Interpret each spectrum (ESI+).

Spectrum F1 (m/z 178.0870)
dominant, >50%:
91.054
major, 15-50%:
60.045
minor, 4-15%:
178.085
Ion formula C10H12NO2+; adduct and structure open. Likely class: Benzene and substituted derivatives. Estimated probability 1.00. Elutes at 209 s.
Peaks:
- 178.085 = C10H12NO2+ (precursor)
- 91.054 = C7H7+ (C3H5NO2 lost)
- 60.045 = C2H6NO+ (C8H6O lost)

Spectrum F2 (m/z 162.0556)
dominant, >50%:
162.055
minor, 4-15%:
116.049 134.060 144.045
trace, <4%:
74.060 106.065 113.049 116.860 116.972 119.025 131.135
Ion formula C9H8NO2+; adduct and structure open. Likely class: Quinolines and derivatives. Possibly formed in the source. Estimated probability 1.00. Elutes at 209 s.
Peaks:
- 162.055 = C9H8NO2+ (precursor)
- 144.045 = C9H6NO+ (H2O lost)
- 134.060 = C8H8NO+ (CO lost)
- 116.049 = C8H6N+ (CH2O2 lost)
- 106.065 = C7H8N+ (C2O2 lost)

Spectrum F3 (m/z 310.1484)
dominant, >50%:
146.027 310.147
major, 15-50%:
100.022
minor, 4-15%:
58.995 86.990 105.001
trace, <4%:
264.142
Ion C16H24NO3S+; neutral C16H23NO3S, RDBE 6; structure open. Elutes at 207 s.
Peaks:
- 310.147 = C16H24NO3S+ (precursor)
- 146.027 = C5H8NO2S+ (C11H16O lost)
- 105.001 = C3H5O2S+
- 100.022 = C4H6NS+
- 86.990 = C3H3OS+
- 58.995 = C2H3S+

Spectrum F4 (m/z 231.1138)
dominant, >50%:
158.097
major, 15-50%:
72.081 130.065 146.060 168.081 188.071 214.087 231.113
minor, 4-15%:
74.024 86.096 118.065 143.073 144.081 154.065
[M+H]+ of Tetrahydroharman-3-carboxylic acid (C13H14N2O2); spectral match. CC1NC(C(=O)O)Cc2c1[nH]c1ccccc21. Compound class: Alkaloids and derivatives / Harmala alkaloids. Elutes at 208 s.
Peaks:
- 231.113 = C13H15N2O2+ (precursor)
- 214.087 = C13H12NO2+ (NH3 lost)
- 188.071 = C11H10NO2+ (C2H5N lost)
- 168.081 = C12H10N+ (CH5NO2 lost)
- 158.097 = C11H12N+ (C2H3NO2 lost)
- 154.065 = C11H8N+ (C2H7NO2 lost)
- 146.060 = C9H8NO+ (C4H7NO lost)
- 144.081 = C10H10N+ (C3H5NO2 lost)
- 143.073 = C10H9N+•
- 130.065 = C9H8N+ indolylmethyl (quinolinium)
- 118.065 = C8H8N+ (C5H7NO2 lost)
- 74.024 = C2H4NO2+ (C11H11N lost)

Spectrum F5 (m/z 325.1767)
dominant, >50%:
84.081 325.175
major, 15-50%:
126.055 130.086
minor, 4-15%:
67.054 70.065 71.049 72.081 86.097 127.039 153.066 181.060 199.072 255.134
Ion formula probably C16H25N2O5+. Likely class: Carboxylic acids and derivatives. Estimated probability 0.87. Elutes at 210 s.
Peaks:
- 325.175 = C16H25N2O5+ (precursor)
- 255.134 = C12H19N2O4+ (C4H6O lost)
- 199.072 = C8H11N2O4+ (C8H14O lost)
- 181.060 = C8H9N2O3+ (C8H16O2 lost)
- 153.066 = C7H9N2O2+ (C9H16O3 lost)
- 130.086 = C6H12NO2+ (C10H13NO3 lost)
- 127.039 = C6H7O3+ (C10H18N2O2 lost)
- 126.055 = C6H8NO2+ (C10H17NO3 lost)
- 86.097 = C5H12N+
- 84.081 = C5H10N+
- 72.081 = C4H10N+
- 71.049 = C4H7O+
- 70.065 = C4H8N+
- 67.054 = C5H7+

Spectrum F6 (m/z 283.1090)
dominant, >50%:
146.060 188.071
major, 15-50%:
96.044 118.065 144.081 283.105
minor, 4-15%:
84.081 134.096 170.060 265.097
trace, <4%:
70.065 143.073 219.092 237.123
Ion formula C16H15N2O3+; adduct and structure open. Estimated probability 0.94. Elutes at 210 s.
Peaks:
- 283.105 = C16H15N2O3+ (precursor)
- 265.097 = C16H13N2O2+ (H2O lost)
- 188.071 = C11H10NO2+ (C5H5NO lost)
- 170.060 = C11H8NO+ (C5H7NO2 lost)
- 146.060 = C9H8NO+ (C7H7NO2 lost)
- 144.081 = C10H10N+ (C6H5NO3 lost)
- 118.065 = C8H8N+ (C8H7NO3 lost)
- 96.044 = C5H6NO+ (C11H9NO2 lost)
Structure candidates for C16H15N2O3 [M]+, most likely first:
- O=C(O)C(Cc1c[nH]c2ccccc12)[n+]1cccc(O)c1 (in silico), p=0.23
- something else, p=0.77

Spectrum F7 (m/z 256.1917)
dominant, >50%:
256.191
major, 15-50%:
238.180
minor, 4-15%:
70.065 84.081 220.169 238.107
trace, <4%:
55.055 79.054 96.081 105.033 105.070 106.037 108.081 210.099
Ion formula probably C14H26NO3+. Estimated probability 0.69. Elutes at 210 s.
Peaks:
- 256.191 = C14H26NO3+ (precursor)
- 238.180 = C14H24NO2+ (H2O lost)
- 220.169 = C14H22NO+ (2 H2O lost)
- 108.081 = C7H10N+ (C7H16O3 lost)
- 105.070 = C8H9+ (C6H17NO3 lost)
- 105.033 = C7H5O+ (C7H21NO2 lost)
- 96.081 = C6H10N+ (C8H16O3 lost)
- 84.081 = C5H10N+ (C9H16O3 lost)
- 79.054 = C6H7+ (C8H19NO3 lost)
- 70.065 = C4H8N+ (C10H18O3 lost)
- 55.055 = C4H7+

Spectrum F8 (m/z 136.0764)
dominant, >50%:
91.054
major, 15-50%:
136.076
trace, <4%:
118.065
Ion formula C8H10NO+; adduct and structure open. Likely class: Benzene and substituted derivatives. Estimated probability 1.00. Elutes at 210 s.
Peaks:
- 136.076 = C8H10NO+ (precursor)
- 91.054 = C7H7+ (CH3NO lost)

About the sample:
Organism or sample type: Mus musculus
Instrument: Q Exactive
This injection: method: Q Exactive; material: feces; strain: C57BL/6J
Title: Hyperglycemic Gut Antibiotic Resilience
Keywords: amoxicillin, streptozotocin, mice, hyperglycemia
